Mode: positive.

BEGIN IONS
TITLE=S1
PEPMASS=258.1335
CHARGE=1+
81.070 4 C6H9+
82.029 6 C4H4NO+
109.065 7 C7H9O+
138.091 92 C8H12NO+
170.117 39 C9H16NO2+ (loss of C3H4O3)
198.112 100 C10H16NO3+ (loss of C2H4O2)
258.133 9 C12H20NO5+ (precursor)
END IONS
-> Ion formula C12H20NO5+; adduct and structure open. Class: Carboxylic acids and derivatives. Retention 3.6 min.

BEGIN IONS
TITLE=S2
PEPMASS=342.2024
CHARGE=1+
86.096 47 C5H12N+
102.091 24 C5H12NO+
145.097 12 C6H13N2O2+
157.097 8 C7H13N2O2+
213.159 100 C11H21N2O2+
END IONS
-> Ion formula probably C16H28N3O5+. Retention 3.6 min.
Chance of each structure for C16H27N3O5 [M+H]+: CC(C)CC1NC(=O)C(CCC(=O)O)NC(=O)C(C(C)C)NC1=O (in silico) (12%); other (88%)

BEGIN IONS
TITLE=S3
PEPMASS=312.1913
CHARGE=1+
86.096 14 C5H12N+
110.096 12 C7H12N+
138.091 69 C8H12NO+
153.103 4 C8H13N2O+
155.118 7 C8H15N2O+
156.102 4 C8H14NO2+
195.185 5 C12H23N2+
199.107 4 C9H15N2O3+
223.180 65 C13H23N2O+ (loss of C2H3NO3)
251.176 8
252.170 5 C13H22N3O2+ (loss of C2H4O2)
267.170 100 C14H23N2O3+ (loss of CH3NO)
312.191 8 C15H26N3O4+ (precursor)
END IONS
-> C15H26N3O4+; most likely C15H25N3O4 as [M+H]+. No structure assigned. Retention 3.7 min.

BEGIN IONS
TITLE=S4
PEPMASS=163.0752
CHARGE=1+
105.033 100 C7H5O+ (loss of C3H6O)
139.982 5
140.029 6
163.075 25 C10H11O2+ (precursor)
END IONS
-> C10H11O2+; most likely C10H10O2 as [M+H]+. No structure assigned. Retention 3.7 min.
Chance of each structure for C10H10O2 [M+H]+: Benzoylacetone, CC(=O)CC(=O)c1ccccc1 (30%); Allyl benzoate, C=CCOC(=O)c1ccccc1 (21%); 1-(7-methoxycyclohepta-1,3,4,6-tetraen-1-yl)ethanone, COC1=CC=C=CC=C1C(C)=O (9%); other (40%)

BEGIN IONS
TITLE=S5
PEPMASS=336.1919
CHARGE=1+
84.081 15 C5H10N+
86.096 43 C5H12N+
96.044 9 C5H6NO+
110.096 8 C7H12N+
151.123 26 C9H15N2+
177.103 14 C10H13N2O+
179.117 10 C10H15N2O+
181.134 22 C10H17N2O+
195.112 15 C10H15N2O2+
209.128 51 C11H17N2O2+
225.123 34 C11H17N2O3+
290.186 77 C16H24N3O2+ (loss of CH2O2)
292.201 17 C16H26N3O2+ (loss of CO2)
336.191 100 C17H26N3O4+ (precursor)
END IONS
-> C17H26N3O4+; most likely C17H25N3O4 as [M+H]+. No structure assigned. Retention 3.7 min.

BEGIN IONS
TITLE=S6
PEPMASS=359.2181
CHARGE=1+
84.044 18 C4H6NO+
85.065 9 C5H9O+
86.096 94 C5H12N+
102.055 29 C4H8NO2+
116.071 9 C5H10NO2+
117.054 39 C5H9O3+
134.081 100 C5H12NO3+
198.148 26 C11H20NO2+
341.207 28 C17H29N2O5+ (loss of H2O)
END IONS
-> Ion formula probably C17H31N2O6+. Retention 3.7 min.

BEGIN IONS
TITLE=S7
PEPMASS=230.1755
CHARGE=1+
85.065 10 C5H9O+
86.096 100 C5H12N+
130.123 4 C7H16NO+
146.117 80 C7H16NO2+ (loss of C5H8O)
170.154 12 C10H20NO+ (loss of C2H4O2)
198.149 4 C11H20NO2+ (loss of CH4O)
END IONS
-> C12H24NO3+; most likely C12H23NO3 as [M+H]+. No structure assigned. Class: Carboxylic acids and derivatives. Retention 3.7 min.
Chance of each structure for C12H23NO3 [M+H]+: methyl 4-methyl-2-(pentanoylamino)pentanoate, CCCCC(=O)NC(CC(C)C)C(=O)OC (10%); other (90%)

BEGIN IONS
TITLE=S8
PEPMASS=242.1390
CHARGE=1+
86.097 16 C5H12N+
97.028 100 C5H5O2+
98.060 38 C5H8NO+
99.044 7 C5H7O2+
110.060 10 C6H8NO+
113.060 9 C6H9O2+
124.076 7 C7H10NO+
126.055 12 C6H8NO2+
140.071 12 C7H10NO2+
164.107 23 C10H14NO+ (loss of C2H6O3)
168.065 61 C8H10NO3+ (loss of C4H10O)
182.117 40 C10H16NO2+ (loss of C2H4O2)
196.133 34 C11H18NO2+ (loss of CH2O2)
242.139 43 C12H20NO4+ (precursor)
END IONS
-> C12H20NO4+; most likely C12H19NO4 as [M+H]+. No structure assigned. Class: Carboxylic acids and derivatives. Retention 3.7 min.

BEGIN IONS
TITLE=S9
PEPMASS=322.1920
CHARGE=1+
136.076 61 C8H10NO+
137.083 6
150.091 4 C9H12NO+
160.112 100 C11H14N+
322.191 54 C20H24N3O+ (precursor)
END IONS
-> Ion formula C20H24N3O+; adduct and structure open. Retention 3.7 min.

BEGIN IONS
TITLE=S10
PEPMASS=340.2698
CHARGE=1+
85.101 36 C6H13+
89.060 100 C4H9O2+
129.127 7 C8H17O+
133.086 44 C6H13O3+
151.096 5 C6H15O4+
173.154 12 C10H21O2+
177.111 9 C8H17O4+
239.149 13 C10H23O6+
323.243 37 C16H35O6+ (loss of NH3)
END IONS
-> C16H38NO6+; most likely C16H34O6 as [M+NH4]+. No structure assigned. Class: Organooxygen compounds. Retention 3.8 min.
Chance of each structure for C16H34O6 [M+NH4]+: 2-[2-[2-[2-(2-hexoxyethoxy)ethoxy]ethoxy]ethoxy]ethanol, CCCCCCOCCOCCOCCOCCOCCO (30%); CC(C)CCCOCCOCCOCCOCCOCCO (12%); CCC(C)CCOCCOCCOCCOCCOCCO (11%); other (47%)

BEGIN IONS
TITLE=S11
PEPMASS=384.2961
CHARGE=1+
85.101 37 C6H13+
89.060 100 C4H9O2+
117.091 5 C6H13O2+
129.127 8 C8H17O+
133.086 48 C6H13O3+
173.153 14 C10H21O2+
177.112 14 C8H17O4+
217.179 5
283.175 8 C12H27O7+
367.269 28 C18H39O7+ (loss of NH3)
END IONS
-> C18H42NO7+; most likely C18H38O7 as [M+NH4]+. No structure assigned. Class: Organooxygen compounds. Retention 3.8 min.
Chance of each structure for C18H38O7 [M+NH4]+: CCCCCCOCCOCCOCCOCCOCCOCCO (16%); CCC(C)CCOCCOCCOCCOCCOCCOCCO (10%); CC(C)CCCOCCOCCOCCOCCOCCOCCO (in silico) (4%); other (70%)

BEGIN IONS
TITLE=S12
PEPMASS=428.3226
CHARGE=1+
85.101 33 C6H13+
89.060 100 C4H9O2+
129.127 11 C8H17O+
133.086 40 C6H13O3+
170.118 6 C9H16NO2+
173.154 14 C10H21O2+
177.112 14 C8H17O4+
217.179 8 C12H25O3+
327.201 8 C14H31O8+
411.296 20 C20H43O8+ (loss of NH3)
END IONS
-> C20H46NO8+; most likely C20H42O8 as [M+NH4]+. No structure assigned. Class: Organooxygen compounds. Retention 3.8 min.
Chance of each structure for C20H42O8 [M+NH4]+: CCCCCCOCCOCCOCCOCCOCCOCCOCCO (47%); CCC(C)CCOCCOCCOCCOCCOCCOCCOCCO (12%); other (41%)

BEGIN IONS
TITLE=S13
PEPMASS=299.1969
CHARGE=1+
76.076 11 C3H10NO+
84.081 8 C5H10N+
86.060 7 C4H8NO+
86.096 15 C5H12N+
96.081 9 C6H10N+
152.143 32 C10H18N+
154.122 14 C9H16NO+
170.117 7 C9H16NO2+
171.149 6 C9H19N2O+
172.133 10 C9H18NO2+
180.138 65 C11H18NO+
197.165 12 C11H21N2O+
237.196 23 C14H25N2O+ (loss of CH2O3)
255.207 100 C14H27N2O2+ (loss of CO2)
END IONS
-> C15H27N2O4+; most likely C15H26N2O4 as [M+H]+. No structure assigned. Retention 3.8 min.

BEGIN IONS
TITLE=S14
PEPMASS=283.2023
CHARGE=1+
84.081 13 C5H10N+
85.065 12 C5H9O+
95.085 11 C7H11+
109.101 56 C8H13+
137.096 14 C9H13O+
153.139 7 C9H17N2+
154.122 57 C9H16NO+
155.107 51 C9H15O2+
173.117 100 C9H17O3+
237.196 28 C14H25N2O+ (loss of CH2O2)
238.180 36 C14H24NO2+ (loss of CH3NO)
239.211 24 C14H27N2O+ (loss of CO2)
266.175 23 C15H24NO3+ (loss of NH3)
283.203 52 C15H27N2O3+ (precursor)
END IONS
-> Ion formula probably C15H27N2O3+. Retention 3.9 min.

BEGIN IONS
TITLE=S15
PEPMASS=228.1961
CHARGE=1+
81.070 43 C6H9+
83.086 39 C6H11+
93.070 11 C7H9+
95.085 100 C7H11+
97.101 28 C7H13+
109.101 65 C8H13+
111.080 10 C7H11O+
119.085 18 C9H11+
133.101 26 C10H13+ (loss of C3H13NO2)
147.117 13 C11H15+ (loss of C2H11NO2)
151.148 11 C11H19+ (loss of C2H7NO2)
175.148 68 C13H19+ (loss of 2 H2O + NH3)
193.159 33 C13H21O+ (loss of H2O + NH3)
228.196 15 C13H26NO2+ (precursor)
END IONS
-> Ion formula C13H26NO2+; adduct and structure open. Class: Fatty Acyls. Retention 3.9 min.

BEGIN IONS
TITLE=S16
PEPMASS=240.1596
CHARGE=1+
85.065 9 C5H9O+
86.097 12 C5H12N+
96.081 5 C6H10N+
111.080 5 C7H11O+
114.091 51 C6H12NO+
124.076 35 C7H10NO+
127.075 5 C7H11O2+
138.128 7 C9H16N+
150.063 5
156.102 44 C8H14NO2+ (loss of C5H8O)
180.138 93 C11H18NO+ (loss of C2H4O2)
184.097 11 C9H14NO3+ (loss of C4H8)
212.164 100 C12H22NO2+ (loss of CO)
240.159 19 C13H22NO3+ (precursor)
END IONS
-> Ion formula C13H22NO3+; adduct and structure open. Retention 3.9 min.

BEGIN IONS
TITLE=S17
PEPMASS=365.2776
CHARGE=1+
77.052 3
86.096 10 C5H12N+
126.052 45 C4H9NNaO2+
146.118 11 C7H16NO2+
149.137 7
240.232 23 C15H30NO+
262.214 44 C15H29NNaO+
307.272 45 C17H36N2NaO+ (loss of C2H2O2)
321.871 4
365.277 100 C19H38N2NaO3+ (precursor)
END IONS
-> [M+Na]+ of C19H38N2O3: Lauramidopropyl betaine, CCCCCCCCCCCC(=O)NCCC[N+](C)(C)CC(=O)[O-], or an isomer much like it. Class: Carboxylic acids and derivatives. Retention 4.0 min.
Chance of each structure for C19H38N2O3 [M+Na]+: Lauramidopropyl betaine, CCCCCCCCCCCC(=O)NCCC[N+](C)(C)CC(=O)[O-] (92%); other (8%)

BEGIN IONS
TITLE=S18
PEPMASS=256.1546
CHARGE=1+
83.049 41 C5H7O+
86.097 11 C5H12N+
89.060 9 C4H9O2+
111.044 71 C6H7O2+
112.076 54 C6H10NO+
124.075 10 C7H10NO+
138.091 13 C8H12NO+
140.070 10 C7H10NO2+
154.086 17 C8H12NO2+
178.123 26 C11H16NO+ (loss of C2H6O3)
182.081 100 C9H12NO3+ (loss of C4H10O)
196.133 43 C11H18NO2+ (loss of C2H4O2)
210.149 34 C12H20NO2+ (loss of CH2O2)
256.154 42 C13H22NO4+ (precursor)
END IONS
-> C13H22NO4+; most likely C13H21NO4 as [M+H]+. No structure assigned. Retention 4.1 min.
Chance of each structure for C13H21NO4 [M+H]+: COC(=O)C(CC(C)C)NCc1ccc(CO)o1 (15%); other (85%)

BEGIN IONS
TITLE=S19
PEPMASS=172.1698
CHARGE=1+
85.101 1 C6H13+ (loss of C4H9NO)
88.076 18 C4H10NO+ (loss of C6H12)
89.940 1
102.091 10 C5H12NO+ (loss of C5H10)
107.950 1
116.107 2 C6H14NO+ (loss of C4H8)
125.961 1
130.061 1
130.966 3
148.977 6
172.169 100 C10H22NO+ (precursor)
END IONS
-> C10H22NO+; most likely C10H21NO as [M+H]+. No structure assigned. Retention 4.1 min.
Chance of each structure for C10H21NO [M+H]+: Decanamide, CCCCCCCCCC(N)=O (12%); N,N-Dimethyloctanamide, CCCCCCCC(=O)N(C)C (7%); other (81%)

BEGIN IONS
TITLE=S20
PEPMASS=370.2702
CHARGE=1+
100.076 7 C5H10NO+
156.138 100 C9H18NO+
241.227 36 C14H29N2O+
269.222 40 C15H29N2O2+
END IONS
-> Ion formula C19H36N3O4+; adduct and structure open. Retention 4.3 min.

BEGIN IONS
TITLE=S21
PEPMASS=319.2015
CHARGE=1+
97.065 9 C6H9O+
102.055 10 C4H8NO2+
134.096 10 C9H12N+
190.159 100 C13H20N+
198.113 7 C10H16NO3+
218.154 24 C14H20NO+
319.201 9 C18H27N2O3+ (precursor)
END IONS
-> Ion formula probably C18H27N2O3+. Retention 4.4 min.

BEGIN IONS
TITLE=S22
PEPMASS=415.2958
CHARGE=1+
119.086 33 C9H11+
197.128 63 C10H17N2O2+
203.144 3 C14H19O+
219.174 50 C15H23O+
359.233 5 C21H31N2O3+ (loss of C4H8)
387.300 14 C24H39N2O2+ (loss of CO)
415.295 100 C25H39N2O3+ (precursor)
END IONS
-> Ion formula probably C25H39N2O3+. Retention 4.4 min.

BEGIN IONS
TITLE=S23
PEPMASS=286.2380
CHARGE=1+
86.060 100 C4H8NO+
104.070 4 C4H10NO2+
268.227 13 C16H30NO2+ (loss of H2O)
286.238 11 C16H32NO3+ (precursor)
END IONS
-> C16H32NO3+; most likely C16H31NO3 as [M+H]+. No structure assigned. Retention 4.8 min.

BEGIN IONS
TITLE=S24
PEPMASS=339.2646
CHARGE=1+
83.086 17 C6H11+
85.065 13 C5H9O+
95.085 33 C7H11+
97.101 13 C7H13+
109.101 20 C8H13+
175.148 34 C13H19+
193.159 29 C13H21O+
210.185 100 C13H24NO+
211.169 28 C13H23O2+
229.179 16 C13H25O3+
294.242 47 C18H32NO2+ (loss of CH3NO)
295.274 13 C18H35N2O+ (loss of CO2)
322.238 36 C19H32NO3+ (loss of NH3)
339.260 19
END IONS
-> Ion formula probably C19H35N2O3+. Retention 4.8 min.

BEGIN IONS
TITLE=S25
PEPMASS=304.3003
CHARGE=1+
91.054 47 C7H7+
212.237 25 C14H30N+ (loss of C7H8)
304.300 100 C21H38N+ (precursor)
END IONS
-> [M]+ of C21H38N: Benzododecinium, CCCCCCCCCCCC[N+](C)(C)Cc1ccccc1, or an isomer much like it. Class: Benzene and substituted derivatives. Retention 4.9 min.
Chance of each structure for C21H38N [M]+: Benzododecinium, CCCCCCCCCCCC[N+](C)(C)Cc1ccccc1 (97%); other (3%)

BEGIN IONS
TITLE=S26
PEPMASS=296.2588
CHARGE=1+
81.070 33 C6H9+
93.070 10 C7H9+
95.085 41 C7H11+
109.101 35 C8H13+
119.086 15 C9H11+
123.116 12 C9H15+
127.112 100 C8H15O+
135.117 31 C10H15+
153.127 13 C10H17O+
169.122 48 C10H17O2+
170.154 10 C10H20NO+
261.222 16 C18H29O+ (loss of H2O + NH3)
279.232 85 C18H31O2+ (loss of NH3)
296.259 27 C18H34NO2+ (precursor)
END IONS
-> Ion formula C18H34NO2+; adduct and structure open. Retention 4.9 min.

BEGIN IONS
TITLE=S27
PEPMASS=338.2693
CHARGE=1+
93.070 9 C7H9+
107.086 14 C8H11+
109.101 21 C8H13+
121.101 11 C9H13+
123.117 25 C9H15+
135.117 8 C10H15+
149.132 100 C11H17+
181.123 5
247.170 5
257.226 7
285.221 14 C20H29O+ (loss of 2 H2O + NH3)
303.232 99 C20H31O2+ (loss of H2O + NH3)
321.242 22 C20H33O3+ (loss of NH3)
END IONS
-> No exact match. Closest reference: Oxandrolone, CC12COC(=O)CC1CCC1C2CCC2(C)C1CCC2(C)O ([M+NH4]+ 324.2533), shifted by +14.0157 (+CH2). (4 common, 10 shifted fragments) Likely C20H32O3, observed as [M+NH4]+. The link is tentative. Retention 4.9 min.

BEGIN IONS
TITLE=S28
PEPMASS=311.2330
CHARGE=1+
81.070 2 C6H9+
84.081 3 C5H10N+
86.096 3 C5H12N+
138.128 17 C9H16N+
139.085 2
140.143 10 C9H18N+
183.149 9 C10H19N2O+
200.165 4 C11H22NO2+
209.165 2 C12H21N2O+
225.124 3 C11H17N2O3+ (loss of C6H14)
251.211 12 C15H27N2O+ (loss of C2H4O2)
269.186 4 C14H25N2O3+ (loss of C3H6)
279.207 9 C16H27N2O2+ (loss of CH4O)
311.233 100 C17H31N2O3+ (precursor)
END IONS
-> Ion formula C17H31N2O3+; adduct and structure open. Class: Carboxylic acids and derivatives. Retention 4.9 min.

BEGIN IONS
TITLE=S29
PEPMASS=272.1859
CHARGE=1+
96.081 21 C6H10N+
97.065 5 C6H9O+
129.091 6 C7H13O2+
152.143 14 C10H18N+
156.102 6 C8H14NO2+
180.138 5 C11H18NO+ (loss of C3H8O3)
184.170 5 C11H22NO+ (loss of C3H4O3)
195.137 4 C12H19O2+ (loss of C2H7NO2)
212.164 100 C12H22NO2+ (loss of C2H4O2)
226.216 8
272.186 21 C14H26NO4+ (precursor)
END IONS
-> Ion formula C14H26NO4+; adduct and structure open. Class: Carboxylic acids and derivatives. Retention 5.0 min.

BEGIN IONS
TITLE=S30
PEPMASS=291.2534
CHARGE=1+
82.031 6
85.101 21 C6H13+
89.060 100
93.886 6
94.059 6
101.111 7
133.086 7
151.096 17 C6H15O4+
164.943 6
217.844 7
260.951 6
END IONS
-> C16H35O4+; most likely C16H34O4 as [M+H]+. No structure assigned. Class: Organooxygen compounds. Retention 5.0 min.
Chance of each structure for C16H34O4 [M+H]+: 2-[2-(2-decoxyethoxy)ethoxy]ethanol, CCCCCCCCCCOCCOCCOCCO (30%); 2-[2-[2-(8-methylnonoxy)ethoxy]ethoxy]ethanol, CC(C)CCCCCCCOCCOCCOCCO (16%); 2-[2-[2-(7-methylnonoxy)ethoxy]ethoxy]ethanol, CCC(C)CCCCCCOCCOCCOCCO (6%); 2-[2-[2-(3-methylnonoxy)ethoxy]ethoxy]ethanol, CCCCCCC(C)CCOCCOCCOCCO (6%); other (42%)

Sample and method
Acquired on: Q Exactive
Run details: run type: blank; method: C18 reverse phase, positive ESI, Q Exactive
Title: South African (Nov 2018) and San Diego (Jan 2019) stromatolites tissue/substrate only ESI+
